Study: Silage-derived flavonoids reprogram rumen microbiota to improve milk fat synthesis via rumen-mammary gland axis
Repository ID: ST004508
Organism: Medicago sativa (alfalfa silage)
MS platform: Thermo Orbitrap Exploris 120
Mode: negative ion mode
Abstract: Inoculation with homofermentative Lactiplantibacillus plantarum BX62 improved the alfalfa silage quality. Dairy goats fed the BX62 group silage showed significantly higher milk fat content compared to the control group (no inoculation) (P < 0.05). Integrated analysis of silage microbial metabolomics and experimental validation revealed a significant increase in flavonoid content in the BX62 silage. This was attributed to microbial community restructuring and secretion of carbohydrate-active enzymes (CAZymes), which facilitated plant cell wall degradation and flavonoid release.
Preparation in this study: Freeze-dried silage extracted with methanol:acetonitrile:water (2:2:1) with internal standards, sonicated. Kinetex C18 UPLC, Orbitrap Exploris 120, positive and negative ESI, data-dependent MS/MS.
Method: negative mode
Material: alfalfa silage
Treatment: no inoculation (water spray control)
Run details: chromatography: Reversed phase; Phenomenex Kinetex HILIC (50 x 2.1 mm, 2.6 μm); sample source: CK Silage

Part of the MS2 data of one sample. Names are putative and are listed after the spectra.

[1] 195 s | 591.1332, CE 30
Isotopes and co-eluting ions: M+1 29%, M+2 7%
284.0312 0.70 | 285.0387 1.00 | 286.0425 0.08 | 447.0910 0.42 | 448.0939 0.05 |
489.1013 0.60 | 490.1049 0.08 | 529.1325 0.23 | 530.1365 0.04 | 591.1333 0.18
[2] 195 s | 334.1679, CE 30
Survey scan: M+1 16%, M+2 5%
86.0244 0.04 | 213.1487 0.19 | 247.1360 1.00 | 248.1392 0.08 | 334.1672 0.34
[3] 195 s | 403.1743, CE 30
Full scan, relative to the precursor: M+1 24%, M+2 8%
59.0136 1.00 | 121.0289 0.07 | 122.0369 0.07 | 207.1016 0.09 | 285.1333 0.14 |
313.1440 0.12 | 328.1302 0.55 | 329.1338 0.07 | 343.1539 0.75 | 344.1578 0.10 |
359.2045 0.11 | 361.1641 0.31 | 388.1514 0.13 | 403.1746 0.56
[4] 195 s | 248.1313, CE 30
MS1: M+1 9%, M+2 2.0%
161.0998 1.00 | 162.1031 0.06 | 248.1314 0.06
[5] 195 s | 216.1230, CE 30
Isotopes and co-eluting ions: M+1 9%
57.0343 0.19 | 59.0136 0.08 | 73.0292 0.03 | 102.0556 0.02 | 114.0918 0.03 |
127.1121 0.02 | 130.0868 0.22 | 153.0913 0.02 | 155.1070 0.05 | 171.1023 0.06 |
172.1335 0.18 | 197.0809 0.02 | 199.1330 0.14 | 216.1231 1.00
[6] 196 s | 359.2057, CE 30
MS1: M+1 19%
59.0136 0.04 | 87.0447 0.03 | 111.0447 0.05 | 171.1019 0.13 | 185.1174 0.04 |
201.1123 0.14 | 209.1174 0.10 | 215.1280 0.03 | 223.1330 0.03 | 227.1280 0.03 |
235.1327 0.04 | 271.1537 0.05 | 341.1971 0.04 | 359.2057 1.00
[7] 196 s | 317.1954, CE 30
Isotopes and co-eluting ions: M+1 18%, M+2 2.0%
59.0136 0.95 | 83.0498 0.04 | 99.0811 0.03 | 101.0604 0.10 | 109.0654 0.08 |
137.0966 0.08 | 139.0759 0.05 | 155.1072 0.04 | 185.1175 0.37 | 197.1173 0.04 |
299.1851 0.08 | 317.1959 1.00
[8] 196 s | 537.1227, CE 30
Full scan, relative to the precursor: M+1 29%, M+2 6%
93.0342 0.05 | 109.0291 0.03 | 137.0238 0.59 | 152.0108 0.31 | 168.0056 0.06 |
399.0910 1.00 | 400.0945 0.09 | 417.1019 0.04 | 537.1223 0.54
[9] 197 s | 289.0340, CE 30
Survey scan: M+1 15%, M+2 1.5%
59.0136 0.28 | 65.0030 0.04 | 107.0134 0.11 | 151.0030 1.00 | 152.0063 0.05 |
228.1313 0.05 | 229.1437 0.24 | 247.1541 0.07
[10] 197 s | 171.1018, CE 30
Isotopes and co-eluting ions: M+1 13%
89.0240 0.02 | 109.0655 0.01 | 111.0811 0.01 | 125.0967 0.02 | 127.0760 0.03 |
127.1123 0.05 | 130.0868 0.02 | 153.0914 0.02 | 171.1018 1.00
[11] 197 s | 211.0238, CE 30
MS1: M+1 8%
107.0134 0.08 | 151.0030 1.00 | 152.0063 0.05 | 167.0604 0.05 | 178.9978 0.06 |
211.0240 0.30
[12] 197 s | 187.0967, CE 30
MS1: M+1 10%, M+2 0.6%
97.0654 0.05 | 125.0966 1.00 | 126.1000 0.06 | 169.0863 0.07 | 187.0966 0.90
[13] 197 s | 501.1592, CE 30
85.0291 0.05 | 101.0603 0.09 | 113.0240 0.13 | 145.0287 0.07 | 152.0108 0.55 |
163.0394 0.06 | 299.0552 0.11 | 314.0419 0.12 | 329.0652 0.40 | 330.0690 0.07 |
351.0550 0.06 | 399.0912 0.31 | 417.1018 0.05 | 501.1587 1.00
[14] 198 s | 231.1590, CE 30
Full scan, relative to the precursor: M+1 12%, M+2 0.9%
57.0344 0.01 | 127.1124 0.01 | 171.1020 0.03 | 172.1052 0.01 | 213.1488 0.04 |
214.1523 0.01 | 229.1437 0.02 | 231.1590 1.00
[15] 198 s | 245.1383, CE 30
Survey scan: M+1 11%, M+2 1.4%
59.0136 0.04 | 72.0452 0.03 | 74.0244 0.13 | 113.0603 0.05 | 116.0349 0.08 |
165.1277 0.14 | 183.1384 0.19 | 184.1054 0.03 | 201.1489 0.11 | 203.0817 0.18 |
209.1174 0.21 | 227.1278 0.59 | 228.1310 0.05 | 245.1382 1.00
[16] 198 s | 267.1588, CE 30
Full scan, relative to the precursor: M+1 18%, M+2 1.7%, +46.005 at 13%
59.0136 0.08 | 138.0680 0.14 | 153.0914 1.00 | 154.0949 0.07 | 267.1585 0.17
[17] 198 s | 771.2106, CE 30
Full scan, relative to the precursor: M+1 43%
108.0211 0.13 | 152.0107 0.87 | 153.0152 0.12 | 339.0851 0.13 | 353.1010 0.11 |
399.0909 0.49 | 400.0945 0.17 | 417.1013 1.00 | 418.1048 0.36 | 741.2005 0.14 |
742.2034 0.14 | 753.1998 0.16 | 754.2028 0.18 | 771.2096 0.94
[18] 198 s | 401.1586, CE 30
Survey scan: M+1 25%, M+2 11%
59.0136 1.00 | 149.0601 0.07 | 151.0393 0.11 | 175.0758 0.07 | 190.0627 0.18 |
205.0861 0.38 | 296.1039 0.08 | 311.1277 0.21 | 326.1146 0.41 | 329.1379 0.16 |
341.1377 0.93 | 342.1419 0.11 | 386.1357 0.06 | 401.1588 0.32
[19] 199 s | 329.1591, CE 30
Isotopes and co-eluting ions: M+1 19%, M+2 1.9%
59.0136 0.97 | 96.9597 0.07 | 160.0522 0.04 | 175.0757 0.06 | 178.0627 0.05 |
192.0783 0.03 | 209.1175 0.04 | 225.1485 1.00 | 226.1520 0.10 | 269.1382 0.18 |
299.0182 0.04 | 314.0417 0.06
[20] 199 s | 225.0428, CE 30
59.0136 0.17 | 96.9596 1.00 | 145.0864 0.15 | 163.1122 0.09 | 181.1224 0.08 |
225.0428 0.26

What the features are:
1 (591.1332): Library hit: CC(O)(CC(=O)O)CC(=O)OCC1OC(Oc2c(-c3ccc(O)cc3)oc3cc(O)cc(O)c3c2=O)C(O)C(O)C1O; C27H28O15; [M-H]-. Stereochemistry is not determined.
Peak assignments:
- m/z 591.1333 C27H27O15- (precursor)
- m/z 529.1325 C26H25O12- (CH2O3 lost)
- m/z 489.1013 C23H21O12- (C4H6O3 lost)
- m/z 447.0910 C21H19O11- (C6H8O4 lost)
- m/z 285.0387 C15H9O6-
- m/z 284.0312 C15H8O6-•
2 (334.1679): C15H28NO5S-; most likely C15H29NO5S as [M-H]-. No structure assigned. Class: Carboxylic acids and derivatives. Confidence 0.95.
Peak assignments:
- m/z 334.1672 C15H28NO5S- (precursor)
- m/z 247.1360 C12H23O3S- (C3H5NO2 lost)
- m/z 213.1487 C12H21O3- (C3H7NO2S lost)
3 (403.1743): The ion is C22H27O7-. Confidence 1.00.
Peak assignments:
- m/z 403.1746 C22H27O7- (precursor)
- m/z 388.1514 C21H24O7-•
- m/z 361.1641 C20H25O6- (C2H2O lost)
- m/z 343.1539 C20H23O5- (C2H4O2 lost)
- m/z 328.1302 C19H20O5-•
- m/z 313.1440 C19H21O4- (C3H6O3 lost)
- m/z 285.1333 C14H21O6- (C8H6O lost)
- m/z 207.1016 C12H15O3- (C10H12O4 lost)
- m/z 121.0289 C7H5O2-
- m/z 59.0136 C2H3O2-
4 (248.1313): C11H22NO3S-; most likely C11H23NO3S as [M-H]-. No structure assigned. Confidence 0.99.
Chance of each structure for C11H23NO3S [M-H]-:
- 2-amino-3-(8-hydroxyoctylsulfanyl)propanoic acid, NC(CSCCCCCCCCO)C(=O)O: 48%
- CCCCCCC(O)CSCC(N)C(=O)O (in silico): 3%
- not listed: 49%
Peak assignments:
- m/z 248.1314 C11H22NO3S- (precursor)
- m/z 161.0998 C8H17OS- (C3H5NO2 lost)
5 (216.1230): C10H18NO4-; most likely C10H19NO4 as [M-H]-. No structure assigned. Class: Carboxylic acids and derivatives. Confidence 1.00.
Peak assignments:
- m/z 216.1231 C10H18NO4- (precursor)
- m/z 172.1335 C9H18NO2- (CO2 lost)
- m/z 171.1023 C9H15O3- (CH3NO lost)
- m/z 155.1070 C9H15O2- (CH3NO2 lost)
- m/z 153.0913 C9H13O2- (CH5NO2 lost)
- m/z 130.0868 C6H12NO2- (C4H6O2 lost)
- m/z 127.1121 C8H15O- (C2H3NO3 lost)
- m/z 114.0918 C6H12NO- (C4H6O3 lost)
- m/z 102.0556 C4H8NO2- (C6H10O2 lost)
- m/z 73.0292 C3H5O2- (C7H13NO2 lost)
- m/z 59.0136 C2H3O2- (C8H15NO2 lost)
- m/z 57.0343 C3H5O- (C7H13NO3 lost)
6 (359.2057): C18H31O7-; most likely C18H32O7 as [M-H]-. No structure assigned. Confidence 0.99.
Peak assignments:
- m/z 359.2057 C18H31O7- (precursor)
- m/z 271.1537 C14H23O5- (C4H8O2 lost)
- m/z 227.1280 C12H19O4- (C6H12O3 lost)
- m/z 223.1330 C13H19O3- (C5H12O4 lost)
- m/z 215.1280 C11H19O4- (C7H12O3 lost)
- m/z 209.1174 C12H17O3- (C6H14O4 lost)
- m/z 201.1123 C10H17O4- (C8H14O3 lost)
- m/z 185.1174 C10H17O3- (C8H14O4 lost)
- m/z 171.1019 C9H15O3- (C9H16O4 lost)
- m/z 111.0447 C6H7O2-
- m/z 87.0447 C4H7O2-
- m/z 59.0136 C2H3O2-
7 (317.1954): C16H29O6-; most likely C16H30O6 as [M-H]-. No structure assigned. Confidence 0.88.
Peak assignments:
- m/z 317.1959 C16H29O6- (precursor)
- m/z 299.1851 C16H27O5- (H2O lost)
- m/z 197.1173 C11H17O3- (C5H12O3 lost)
- m/z 185.1175 C10H17O3- (C6H12O3 lost)
- m/z 155.1072 C9H15O2- (C7H14O4 lost)
- m/z 139.0759 C8H11O2- (C8H18O4 lost)
- m/z 137.0966 C9H13O- (C7H16O5 lost)
- m/z 109.0654 C7H9O-
- m/z 101.0604 C5H9O2-
- m/z 59.0136 C2H3O2-
8 (537.1227): The ion is C24H25O14-.
Peak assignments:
- m/z 537.1223 C24H25O14- (precursor)
- m/z 399.0910 C17H19O11- (C7H6O3 lost)
- m/z 152.0108 C7H4O4-•
- m/z 137.0238 C7H5O3-
- m/z 93.0342 C6H5O-
9 (289.0340): C14H9O7-; most likely C14H10O7 as [M-H]-. No structure assigned.
Chance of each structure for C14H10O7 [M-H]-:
- 2,4-dihydroxy-6-(4-hydroxybenzoyl)oxybenzoic acid, O=C(Oc1cc(O)cc(O)c1C(=O)O)c1ccc(O)cc1: 13%
- not listed: 87%
Peak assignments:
- m/z 59.0136 C2H3O2-
10 (171.1018): The ion is C9H15O3-. Possibly formed in the source. Confidence 0.98.
Peak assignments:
- m/z 171.1018 C9H15O3- (precursor)
- m/z 153.0914 C9H13O2- (H2O lost)
- m/z 127.1123 C8H15O- (CO2 lost)
- m/z 127.0760 C7H11O2- (C2H4O lost)
- m/z 125.0967 C8H13O- (CH2O2 lost)
- m/z 111.0811 C7H11O- (C2H4O2 lost)
- m/z 109.0655 C7H9O- (C2H6O2 lost)
- m/z 89.0240 C3H5O3- (C6H10 lost)
11 (211.0238): The ion is C9H7O6-. Possibly formed in the source. Confidence 1.00.
12 (187.0967): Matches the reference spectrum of Azelaic acid. Formula C9H16O4, ion [M-H]-, structure O=C(O)CCCCCCCC(=O)O.
Peak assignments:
- m/z 187.0966 C9H15O4- (precursor)
- m/z 169.0863 C9H13O3- (H2O lost)
- m/z 125.0966 C8H13O- (CH2O3 lost)
- m/z 97.0654 C6H9O- (C3H6O3 lost)
13 (501.1592): C22H29O13-; most likely C22H30O13 as [M-H]-. No structure assigned. Class: Organooxygen compounds. Confidence 0.94.
Chance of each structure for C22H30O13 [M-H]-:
- CCC(C)C(=O)OCC1(O)COC(OC2C(Oc3ccc(O)c(C(=O)O)c3)OCC(O)C2O)C1O (in silico): 8%
- CC(C)CC(=O)OCC1(O)COC(OC2C(Oc3ccc(O)c(C(=O)O)c3)OCC(O)C2O)C1O (in silico): 4%
- not listed: 88%
Peak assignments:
- m/z 501.1587 C22H29O13- (precursor)
- m/z 417.1018 C17H21O12- (C5H8O lost)
- m/z 399.0912 C17H19O11- (C5H10O2 lost)
- m/z 351.0550 C12H15O12- (C10H14O lost)
- m/z 163.0394 C9H7O3-
- m/z 152.0108 C7H4O4-•
- m/z 145.0287 C9H5O2-
- m/z 113.0240 C5H5O3-
- m/z 101.0603 C5H9O2-
- m/z 85.0291 C4H5O2-
14 (231.1590): The ion is C12H23O4-.
Peak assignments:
- m/z 231.1590 C12H23O4- (precursor)
- m/z 213.1488 C12H21O3- (H2O lost)
- m/z 171.1020 C9H15O3- (C3H8O lost)
- m/z 127.1124 C8H15O- (C4H8O3 lost)
- m/z 57.0344 C3H5O- (C9H18O3 lost)
15 (245.1383): The ion is C12H21O5-.
Peak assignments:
- m/z 245.1382 C12H21O5- (precursor)
- m/z 227.1278 C12H19O4- (H2O lost)
- m/z 209.1174 C12H17O3- (2 H2O lost)
- m/z 201.1489 C11H21O3- (CO2 lost)
- m/z 183.1384 C11H19O2- (CH2O3 lost)
- m/z 165.1277 C11H17O- (CH4O4 lost)
- m/z 113.0603 C6H9O2- (C6H12O3 lost)
- m/z 59.0136 C2H3O2- (C10H18O3 lost)
16 (267.1588): C15H23O4-; most likely C15H24O4 as [M-H]-. No structure assigned. Class: Prenol lipids.
Chance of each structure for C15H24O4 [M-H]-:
- CC1=CC(=O)CC(C)(C)C1(O)CCC(C)CC(=O)O: 16%
- not listed: 84%
Peak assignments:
- m/z 267.1585 C15H23O4- (precursor)
- m/z 153.0914 C9H13O2- (C6H10O2 lost)
- m/z 138.0680 C8H10O2-•
- m/z 59.0136 C2H3O2-
17 (771.2106): C37H39O18-; most likely C37H40O18 as [M-H]-. No structure assigned. Confidence 0.96.
Chance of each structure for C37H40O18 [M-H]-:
- COc1cc(C2Oc3c(OC)cc(C=CC(=O)OCC4(O)COC(OC5C(Oc6ccc(O)c(C(=O)O)c6)OCC(O)C5O)C4O)cc3C2CO)ccc1O (in silico): 19%
- not listed: 81%
Peak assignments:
- m/z 771.2096 C37H39O18- (precursor)
- m/z 753.1998 C37H37O17- (H2O lost)
- m/z 741.2005 C36H37O17- (CH2O lost)
- m/z 417.1013 C17H21O12-
- m/z 399.0909 C17H19O11-
- m/z 353.1010 C20H17O6-
- m/z 339.0851 C19H15O6-
- m/z 152.0107 C7H4O4-•
- m/z 108.0211 C6H4O2-•
18 (401.1586): The ion is C22H25O7-.
Peak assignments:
- m/z 401.1588 C22H25O7- (precursor)
- m/z 341.1377 C20H21O5- (C2H4O2 lost)
- m/z 329.1379 C19H21O5- (C3H4O2 lost)
- m/z 326.1146 C19H18O5-•
- m/z 311.1277 C19H19O4- (C3H6O3 lost)
- m/z 205.0861 C12H13O3- (C10H12O4 lost)
- m/z 190.0627 C11H10O3-•
- m/z 175.0758 C11H11O2-
- m/z 151.0393 C8H7O3-
- m/z 149.0601 C9H9O2-
- m/z 59.0136 C2H3O2-
19 (329.1591): The ion is C16H25O7-.
Peak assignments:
- m/z 269.1382 C14H21O5- (C2H4O2 lost)
- m/z 225.1485 C13H21O3- (C3H4O4 lost)
- m/z 175.0757 C11H11O2- (C5H14O5 lost)
- m/z 59.0136 C2H3O2-
20 (225.0428): C7H13O6S-; most likely C7H14O6S as [M-H]-. No structure assigned. Confidence 0.99.
Peak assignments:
- m/z 225.0428 C7H13O6S- (precursor)
- m/z 145.0864 C7H13O3- (SO3 lost)
- m/z 96.9596 HO4S- (C7H12O2 lost)
- m/z 59.0136 C2H3O2- (C5H10O4S lost)
